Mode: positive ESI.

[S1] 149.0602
79.0538 = 10 "C6H7+ loss of C3H2O2"
84.0456 = 8
91.0575 = 9
92.0494 = 9
98.9722 = 8
102.0461 = 7
103.0555 = 100 "C8H7+ loss of CH2O2"
109.0730 = 10
110.0878 = 10
110.9738 = 9
120.0806 = 6
123.0592 = 9
138.0884 = 5
143.0566 = 7
-> Likely formula C9H8O2 ([M+H]+, ion C9H9O2+). Confidence 0.94. Elutes at 31 s.

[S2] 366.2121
95.0615 = 8 "C5H7N2+"
110.0719 = 100 "C5H8N3+"
111.0741 = 5
116.0717 = 6 "C5H10NO2+"
120.0817 = 20 "C8H10N+"
122.0701 = 4 "C6H8N3+"
130.0670 = 8 "C9H8N+"
132.0813 = 6 "C9H10N+"
138.0676 = 6 "C6H8N3O+"
141.1026 = 6 "C7H13N2O+"
144.0806 = 11 "C10H10N+"
146.0602 = 24 "C9H8NO+"
156.0784 = 21 "C6H10N3O2+"
166.0610 = 44 "C7H8N3O2+"
166.0864 = 15 "C9H12NO2+"
167.0644 = 8
168.0813 = 6 "C12H10N+ loss of C5H18N4O4"
170.0602 = 10 "C11H8NO+ loss of C6H20N4O3"
176.0798 = 5
178.1335 = 37 "C10H16N3+ loss of C7H12N2O4"
183.0912 = 5 "C12H11N2+ loss of C5H17N3O4"
184.0757 = 6 "C12H10NO+ loss of C5H18N4O3"
188.0702 = 43 "C11H10NO2+ loss of C6H18N4O2"
190.1344 = 11 "C11H16N3+ loss of C6H12N2O4"
199.1083 = 7 "C9H15N2O3+ loss of C8H13N3O"
223.1553 = 24 "C11H19N4O+ loss of C6H9NO3"
224.1578 = 4
229.0962 = 9 "C8H13N4O4+ loss of C9H15N"
230.0803 = 5
234.1227 = 42
235.1191 = 30 "C11H15N4O2+ loss of C6H13NO2"
251.1487 = 35 "C12H19N4O2+ loss of C5H9NO2"
252.1496 = 5
253.1284 = 7 "C11H17N4O3+ loss of C6H11NO"
258.1112 = 5 "C15H16NO3+ loss of C2H12N4O"
269.1594 = 6 "C12H21N4O3+ loss of C5H7NO"
-> Likely formula C17H27N5O4 ([M+H]+, ion C17H28N5O4+). Confidence 0.96. Elutes at 31 s.
Candidates for C17H27N5O4 [M+H]+, with the chance of each: CC(C)CC(N)C(=O)NC(Cc1cnc[nH]1)C(=O)N1CCCC1C(=O)O, p=0.47; CCC(C)C(N)C(=O)NC(Cc1cnc[nH]1)C(=O)N1CCCC1C(=O)O, p=0.11; none of these, p=0.42

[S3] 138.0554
49.0763 = 5
55.0492 = 7
75.0272 = 9
77.0414 = 8
84.9648 = 6
91.0564 = 7
92.0508 = 51 "C6H6N+ loss of CH2O2"
93.0574 = 58
94.0653 = 23 "C6H8N+ loss of CO2"
95.0697 = 7
96.0670 = 4
107.0632 = 8
108.0469 = 6
108.0697 = 14
110.0571 = 6
110.0835 = 6
111.0660 = 6
120.0447 = 100 "C7H6NO+ loss of H2O"
120.0828 = 5
121.0104 = 3
121.0277 = 11 "C7H5O2+ loss of NH3"
121.0469 = 11
121.0833 = 11
122.0322 = 6
122.0799 = 5
138.0548 = 11 "precursor"
-> Ion formula C7H8NO2+; adduct and structure open. Confidence 1.00. Elutes at 46 s.

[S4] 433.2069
144.0806 = 6 "C10H10N+"
146.0601 = 26 "C9H8NO+"
147.0643 = 4
159.0913 = 7 "C10H11N2+"
170.0575 = 4 "C6H8N3O3+"
188.0705 = 100 "C11H10NO2+"
189.0732 = 15
205.0958 = 21
-> Likely formula C21H28N4O6 ([M+H]+, ion C21H29N4O6+). Confidence 0.96. Elutes at 61 s.

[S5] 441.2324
85.0400 = 9 "C3H5N2O+"
116.0701 = 12 "C5H10NO2+"
120.0785 = 10
127.0405 = 8 "C6H7O3+"
128.1071 = 12 "C7H14NO+"
130.0497 = 14 "C5H8NO3+"
131.0518 = 10
146.0610 = 19 "C9H8NO+"
147.0775 = 42 "C5H11N2O3+"
158.9978 = 8
169.1332 = 100 "C9H17N2O+"
170.1335 = 17
173.1275 = 35 "C8H17N2O2+"
179.1204 = 8 "C10H15N2O+"
181.0959 = 10
185.1617 = 16
188.0712 = 13 "C11H10NO2+"
197.1278 = 42 "C10H17N2O2+"
201.1223 = 14 "C9H17N2O3+"
209.0966 = 12 "C15H13O+"
212.1389 = 8 "C10H18N3O2+"
213.1222 = 9
227.1021 = 41
228.1035 = 10
229.1166 = 8
230.1109 = 16
243.1367 = 9
244.1288 = 89 "C10H18N3O4+ loss of C10H15NO3"
259.1161 = 16 "C12H19O6+ loss of C8H14N4O"
264.1306 = 36
296.1230 = 8 "C13H18N3O5+ loss of C7H15NO2"
308.1553 = 10
325.0498 = 8
326.1711 = 14 "C15H24N3O5+ loss of C5H9NO2"
328.1577 = 8 "C19H22NO4+ loss of CH11N3O3"
441.2334 = 9 "precursor"
-> Likely formula C20H32N4O7 ([M+H]+, ion C20H33N4O7+). Confidence 0.93. Elutes at 71 s.
Candidates for C20H32N4O7 [M+H]+, with the chance of each: CC(C)C(NC(=O)C1CCCN1)C(=O)NC(CCC(=O)O)C(=O)N1CCCC1C(=O)O (in silico), p=0.14; none of these, p=0.86

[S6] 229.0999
66.8907 = 5
84.0448 = 10 "C4H6NO+ loss of C6H11NOS"
84.0821 = 5 "C5H10N+ loss of C5H7NO2S"
86.0973 = 5 "C5H12N+ loss of C5H5NO2S"
88.0421 = 9
91.0680 = 5
102.0955 = 5
105.0003 = 5 "C3H5O2S+ loss of C7H12N2"
105.0329 = 5 "C7H5O+ loss of C3H12N2OS"
108.0469 = 12 "C3H10NOS+ loss of C7H7NO"
109.0784 = 5
110.0710 = 5
111.0597 = 7
113.1159 = 5
116.0717 = 6 "C5H10NO2+ loss of C5H7NS"
119.0677 = 6
122.0931 = 5
125.0709 = 100 "C6H9N2O+ loss of C4H8OS"
126.0755 = 5
129.9678 = 5
138.1031 = 9
153.0228 = 5
153.1030 = 38 "C8H13N2O+ loss of C2H4OS"
154.0697 = 7 "C8H12NS+ loss of C2H5NO2"
158.0285 = 17 "C6H8NO2S+ loss of C4H9N"
175.9706 = 6
181.0969 = 95 "C9H13N2O2+ loss of CH4S"
182.1004 = 13
183.1008 = 5
185.1022 = 7
186.0769 = 5
198.1076 = 5
201.9339 = 5
212.0356 = 20
212.1071 = 5
213.9234 = 5
-> Likely formula C10H16N2O2S ([M+H]+, ion C10H17N2O2S+). Confidence 0.91. Elutes at 125 s.
Candidates for C10H16N2O2S [M+H]+, with the chance of each: cyclo(methionylpropyl), CSCCC1NC(=O)C2CCCN2C1=O, p=0.52; none of these, p=0.48

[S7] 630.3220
120.0830 = 7 "C8H10N+"
129.1031 = 14 "C6H13N2O+"
130.0527 = 6
147.0770 = 22 "C5H11N2O3+"
175.0869 = 6 "C10H11N2O+"
197.1251 = 6 "C5H17N4O4+"
211.1452 = 5 "C11H19N2O2+"
215.1417 = 6
217.1181 = 9
227.1033 = 9
231.0923 = 5
231.1457 = 8 "C9H19N4O3+"
240.1342 = 6 "C11H18N3O3+"
241.1522 = 7 "C7H21N4O5+"
244.1281 = 100
245.1301 = 20
280.1271 = 5
286.1397 = 5
288.1116 = 5
288.1337 = 5
306.1455 = 5
312.1933 = 5
317.1631 = 5
352.1725 = 5
359.2151 = 6
360.2163 = 5
369.1898 = 9
387.2045 = 5
391.1962 = 17
420.0678 = 5
427.2263 = 4
456.2612 = 6
484.2573 = 5
560.2066 = 4
622.0316 = 5
630.3214 = 13 "precursor"
-> Likely formula C30H43N7O8 ([M+H]+, ion C30H44N7O8+). Likely class: Polypeptides. Confidence 0.91. Elutes at 217 s.
Candidates for C30H43N7O8 [M+H]+, with the chance of each: NCCCCC(NC(=O)C1CCC(=O)N1)C(=O)NC(Cc1ccccc1)C(=O)N1CCCC1C(=O)NC(CCC(N)=O)C(=O)O (in silico), p=0.23; none of these, p=0.77

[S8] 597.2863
84.0463 = 5 "C4H6NO+"
101.0722 = 8 "C4H9N2O+"
129.0665 = 5 "C5H9N2O2+"
155.0821 = 4
167.0812 = 6 "C8H11N2O2+"
181.0984 = 13 "C9H13N2O2+"
183.1492 = 9 "C10H19N2O+"
195.0760 = 4
209.0918 = 9 "C10H13N2O3+"
211.1436 = 3
213.0883 = 8
217.1160 = 4
229.1540 = 100 "C11H21N2O3+"
230.1569 = 14
241.0812 = 15
244.1257 = 3
258.1069 = 8
314.1668 = 3
339.2007 = 5
352.1103 = 4
369.1399 = 18
370.1446 = 5
403.1548 = 4
-> Likely formula C26H40N6O10 ([M+H]+, ion C26H41N6O10+). Confidence 0.94. Elutes at 226 s.

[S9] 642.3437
101.0697 = 4
115.0875 = 20 "C5H11N2O+"
118.0864 = 7 "C5H12NO2+"
143.1200 = 4 "C7H15N2O+"
171.1144 = 6 "C8H15N2O2+"
198.1227 = 32
199.1238 = 4
209.0946 = 4
212.1021 = 4
217.1163 = 4
226.1188 = 100 "C10H16N3O3+"
227.1205 = 12
229.1189 = 5
241.0850 = 4
244.1293 = 5
256.1429 = 5
258.1057 = 5
310.1354 = 4
314.1664 = 6
327.1693 = 4
338.1342 = 4
355.1585 = 51
356.1617 = 7
357.1732 = 16
358.1687 = 4
373.1665 = 7
375.1871 = 8
454.2285 = 5
455.2132 = 19
456.2151 = 4
472.2380 = 91
473.2419 = 21
497.2661 = 4 "C23H37N4O8+ loss of C5H11N3O2"
525.2591 = 6 "C24H37N4O9+ loss of C4H11N3O"
527.2210 = 4
642.3495 = 5 "precursor"
-> Likely formula C28H47N7O10 ([M+H]+, ion C28H48N7O10+). Likely class: Polypeptides. Confidence 0.97. Elutes at 240 s.
Candidates for C28H47N7O10 [M+H]+, with the chance of each: CCC(C)C(NC(=O)CN)C(=O)N1CCCC1C(=O)NC(CCC(N)=O)C(=O)NC(CCC(=O)O)C(=O)NC(C(=O)O)C(C)C (in silico), p=0.10; none of these, p=0.90

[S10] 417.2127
84.0814 = 3
110.0713 = 4 "C5H8N3+"
113.0741 = 3
116.0709 = 15 "C5H10NO2+"
117.0730 = 3
120.0806 = 20 "C8H10N+"
127.0870 = 99 "C6H11N2O+"
128.0896 = 5
131.0510 = 3
132.1046 = 5
138.0566 = 4 "C7H8NO2+"
150.0885 = 3
154.1579 = 18 "C10H20N+"
155.0820 = 100 "C7H11N2O2+"
155.1210 = 3
156.0837 = 9
159.1105 = 3
169.1326 = 5 "C9H17N2O+"
183.1504 = 3
187.1084 = 4
209.0559 = 4
209.1634 = 3
212.1270 = 6
214.1143 = 3
217.1327 = 9
226.1205 = 3
234.1214 = 5
245.1251 = 6 "C9H17N4O4+ loss of C12H12O"
254.1460 = 3
263.1377 = 10
274.1540 = 5 "C15H20N3O2+ loss of C6H9NO3"
285.1420 = 4
296.1965 = 3
302.1464 = 15
319.0942 = 5
322.1349 = 6
-> Likely formula C21H28N4O5 ([M+H]+, ion C21H29N4O5+). Likely class: Polypeptides. Confidence 0.92. Elutes at 243 s.
Candidates for C21H28N4O5 [M+H]+, with the chance of each: NCC(=O)N1CCCC1C(=O)NC(Cc1ccccc1)C(=O)N1CCCC1C(=O)O (in silico), p=0.21; none of these, p=0.79

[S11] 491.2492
102.0554 = 8 "C4H8NO2+"
120.0807 = 7 "C8H10N+"
166.0858 = 7 "C9H12NO2+"
181.0960 = 5 "C9H13N2O2+"
183.1122 = 4
183.1486 = 5 "C10H19N2O+"
201.1230 = 23 "C9H17N2O3+"
202.1244 = 3
209.0900 = 7 "C5H13N4O5+"
211.1439 = 3
217.1290 = 4 "C8H17N4O3+"
229.1186 = 7 "C10H17N2O4+"
233.1268 = 5
263.1379 = 100
264.1422 = 16
265.1439 = 3
-> Ion formula C24H35N4O7+; adduct and structure open. Likely class: Carboxylic acids and derivatives. Confidence 1.00. Elutes at 245 s.

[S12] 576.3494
86.1000 = 4
110.0716 = 42 "C5H8N3+"
111.0755 = 4
116.0714 = 12 "C5H10NO2+"
138.0675 = 6 "C6H8N3O+"
178.1335 = 19 "C10H16N3+"
179.1357 = 3
183.1486 = 49
184.1514 = 5
206.1289 = 6 "C11H16N3O+"
211.1435 = 60
212.1455 = 10
213.1236 = 4
223.1547 = 100
224.1574 = 10
229.1543 = 15 "C11H21N2O3+"
230.1562 = 4
244.1286 = 4
245.1272 = 5
251.1492 = 57
252.1542 = 11
324.2292 = 3
326.2050 = 24
327.2084 = 6
331.1594 = 4
439.2924 = 7
461.2844 = 10 "C23H37N6O4+ loss of C5H9NO2"
462.2882 = 4
576.3484 = 16 "precursor"
-> Likely formula C28H45N7O6 ([M+H]+, ion C28H46N7O6+). Likely class: Polypeptides. Confidence 1.00. Elutes at 249 s.
Candidates for C28H45N7O6 [M+H]+, with the chance of each: CC(C)CC(NC(=O)C1CCCN1C(=O)C(CC(C)C)NC(=O)C(N)Cc1cnc[nH]1)C(=O)N1CCCC1C(=O)O, p=0.13; CCC(C)C(NC(=O)C1CCCN1C(=O)C(NC(=O)C(N)Cc1cnc[nH]1)C(C)CC)C(=O)N1CCCC1C(=O)O (in silico), p=0.04; CCC(C)C(NC(=O)C(N)Cc1cnc[nH]1)C(=O)N1CCCC1C(=O)NC(CC(C)C)C(=O)N1CCCC1C(=O)O (in silico), p=0.03; none of these, p=0.80

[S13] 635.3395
183.1468 = 3
195.1126 = 7 "C10H15N2O2+"
211.1436 = 6 "C11H19N2O2+"
217.1184 = 46
218.1211 = 7
294.1793 = 5
296.1585 = 11
314.1701 = 100
315.1729 = 15
391.2317 = 7
419.2293 = 5
427.2545 = 5
-> Likely formula C30H46N6O9 ([M+H]+, ion C30H47N6O9+). Likely class: Polypeptides. Confidence 0.92. Elutes at 251 s.
Candidates for C30H46N6O9 [M+H]+, with the chance of each: CC(C)CC(NC(=O)C1CCCN1C(=O)C1CCC(=O)N1)C(=O)N1CCCC1C(=O)N1CCCC1C(=O)NC(C(=O)O)C(C)O (in silico), p=0.13; CCC(C)C(NC(=O)C1CCCN1C(=O)C1CCC(=O)N1)C(=O)N1CCCC1C(=O)N1CCCC1C(=O)NC(C(=O)O)C(C)O (in silico), p=0.03; none of these, p=0.84

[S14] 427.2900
86.0978 = 9 "C5H12N+"
116.0710 = 15 "C5H10NO2+"
126.0557 = 7 "C6H8NO2+"
155.0823 = 3
169.1332 = 60 "C9H17N2O+"
170.1385 = 9
171.1391 = 3
173.1256 = 3
183.1491 = 43 "C10H19N2O+"
184.1508 = 5
185.1646 = 13 "C10H21N2O+"
197.1284 = 25 "C10H17N2O2+"
198.1282 = 4
201.1226 = 3
211.1437 = 58 "C11H19N2O2+"
212.1469 = 11
215.1385 = 100 "C10H19N2O3+"
216.1404 = 9
229.1537 = 8 "C11H21N2O3+ loss of C10H18N2O2"
245.1261 = 3
284.1226 = 3
310.2108 = 8 "C16H28N3O3+ loss of C5H11NO2"
312.1907 = 7 "C15H26N3O4+ loss of C6H13NO"
-> Likely formula C21H38N4O5 ([M+H]+, ion C21H39N4O5+). Likely class: Polypeptides. Confidence 0.92. Elutes at 252 s.
Candidates for C21H38N4O5 [M+H]+, with the chance of each: CC(C)CC(NC(=O)C(N)C(C)C)C(=O)N1CCCC1C(=O)NC(C(=O)O)C(C)C, p=0.23; CCC(C)C(NC(=O)C(N)C(C)C)C(=O)N1CCCC1C(=O)NC(C(=O)O)C(C)C (in silico), p=0.09; none of these, p=0.68

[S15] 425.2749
86.0974 = 15 "C5H12N+"
98.0610 = 8 "C5H8NO+"
116.0711 = 34 "C5H10NO2+"
119.0677 = 5
120.0793 = 8
126.0538 = 9
126.1287 = 8 "C8H16N+"
127.1324 = 5
136.0763 = 6 "C8H10NO+"
138.0900 = 5
155.1564 = 10 "C9H19N2+"
167.1193 = 16 "C9H15N2O+"
168.1194 = 5
169.1333 = 82 "C9H17N2O+"
170.1356 = 7
171.1487 = 23 "C9H19N2O+"
183.1483 = 82 "C10H19N2O+"
184.1526 = 13
185.1636 = 9 "C10H21N2O+"
193.1409 = 5
195.1123 = 6 "C10H15N2O2+"
196.1141 = 5 "C14H14N+"
197.1283 = 31 "C10H17N2O2+"
198.1272 = 8 "C14H16N+"
199.1466 = 7
211.1441 = 76 "C11H19N2O2+"
212.1441 = 13 "C15H18N+"
215.1381 = 100 "C10H19N2O3+"
216.1417 = 10
227.1400 = 5 "C11H19N2O3+ loss of C10H18N2O2"
229.1547 = 5 "C11H21N2O3+ loss of C10H16N2O2"
281.1460 = 5
310.2116 = 19 "C16H28N3O3+ loss of C5H9NO2"
311.2176 = 7
312.1885 = 20
328.2232 = 5 "C16H30N3O4+ loss of C5H7NO"
-> Likely formula C21H36N4O5 ([M+H]+, ion C21H37N4O5+). Confidence 0.95. Elutes at 253 s.
Candidates for C21H36N4O5 [M+H]+, with the chance of each: CC(C)CC(N)C(=O)N1CCCC1C(=O)NC(C(=O)N1CCCC1C(=O)O)C(C)C (in silico), p=0.14; CCC(C)C(N)C(=O)N1CCCC1C(=O)NC(C(=O)N1CCCC1C(=O)O)C(C)C (in silico), p=0.04; none of these, p=0.82

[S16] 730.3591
129.1024 = 6 "C6H13N2O+"
147.1127 = 10 "C6H15N2O2+"
167.0810 = 3
217.1328 = 24
218.1359 = 3
226.1542 = 13
244.1653 = 100 "C11H22N3O3+"
245.1265 = 6 "C9H17N4O4+"
245.1674 = 11
340.1311 = 17
391.2326 = 5
459.2048 = 4
487.1986 = 3
488.2853 = 10
489.2862 = 3
730.3594 = 96 "precursor"
-> Likely formula C35H51N7O8S ([M+H]+, ion C35H52N7O8S+). Confidence 0.96. Elutes at 268 s.
Candidates for C35H51N7O8S [M+H]+, with the chance of each: CSCCC(NC(=O)C1CCC(=O)N1)C(=O)N1CCCC1C(=O)NC(Cc1ccccc1)C(=O)N1CCCC1C(=O)NC(CCCCN)C(=O)O (in silico), p=0.23; none of these, p=0.77

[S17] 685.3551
110.0715 = 7 "C5H8N3+"
120.0803 = 11 "C8H10N+"
167.1158 = 10 "C4H15N4O3+"
169.1337 = 23 "C9H17N2O+"
183.1481 = 25
197.1281 = 66 "C10H17N2O2+"
198.1306 = 9
211.1411 = 11 "C6H19N4O4+"
213.1287 = 6 "C15H17O+"
215.1397 = 11 "C10H19N2O3+"
217.1331 = 33 "C13H17N2O+"
218.1327 = 7
229.1561 = 14 "C11H21N2O3+"
244.1305 = 13 "C10H18N3O4+"
245.1130 = 100
246.1163 = 12
247.1194 = 6
249.0999 = 14
251.1483 = 7
278.1424 = 8
286.1748 = 7
294.1814 = 27
314.1658 = 7
326.2046 = 7 "C11H28N5O6+"
337.2184 = 9
341.1815 = 6
342.1831 = 9
344.1793 = 11
365.2180 = 7
392.1808 = 14
413.2525 = 11
440.2491 = 13
441.2483 = 20
442.2499 = 7
489.2334 = 26
685.3616 = 8 "precursor"
-> Likely formula C34H48N6O9 ([M+H]+, ion C34H49N6O9+). Confidence 0.93. Elutes at 282 s.

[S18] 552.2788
110.0705 = 3
126.0566 = 4 "C6H8NO2+"
162.1028 = 4 "C9H12N3+"
177.0800 = 4
183.1498 = 8 "C10H19N2O+"
195.0817 = 3 "C14H11O+"
197.1281 = 3
201.1228 = 7
207.1109 = 4
211.1754 = 5
213.0855 = 4
215.1374 = 9
216.1426 = 3
217.1352 = 6 "C13H17N2O+"
229.1529 = 11
244.1307 = 3
251.1354 = 7
262.1348 = 3
280.1949 = 4
293.1068 = 4
295.1021 = 4
296.1346 = 14
297.1350 = 4
324.1312 = 7
326.2045 = 12
340.1556 = 3
342.1414 = 18
343.1454 = 4
391.2326 = 5
407.2233 = 3
438.2098 = 6 "C21H29N5NaO4+ loss of C6H10O2"
439.1935 = 79 "C21H28N4NaO5+ loss of C6H11NO"
440.1964 = 21
441.1974 = 5
506.2726 = 4 "C26H37N5NaO4+ loss of CH2O2"
552.2772 = 100 "precursor"
-> Likely formula C27H39N5O6 ([M+Na]+, ion C27H39N5NaO6+). Likely class: Polypeptides. Confidence 0.92. Elutes at 288 s.
Candidates for C27H39N5O6 [M+Na]+, with the chance of each: CCC(C)C(NC(=O)C1CCCN1C(=O)C(Cc1ccccc1)NC(=O)C1CCCN1C(=O)CN)C(=O)O, p=0.48; CC(C)CC(NC(=O)C1CCCN1C(=O)C(Cc1ccccc1)NC(=O)C1CCCN1C(=O)CN)C(=O)O, p=0.11; none of these, p=0.41

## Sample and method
Mass spectrometer: maxis
Study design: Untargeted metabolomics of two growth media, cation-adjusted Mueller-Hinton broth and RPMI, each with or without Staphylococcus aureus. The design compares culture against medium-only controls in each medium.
Preparation in this study: Untargeted reversed-phase C18 HRLC-MS/MS on a Bruker maxis instrument.
Medium: RPMI
Run type: medium control
Project: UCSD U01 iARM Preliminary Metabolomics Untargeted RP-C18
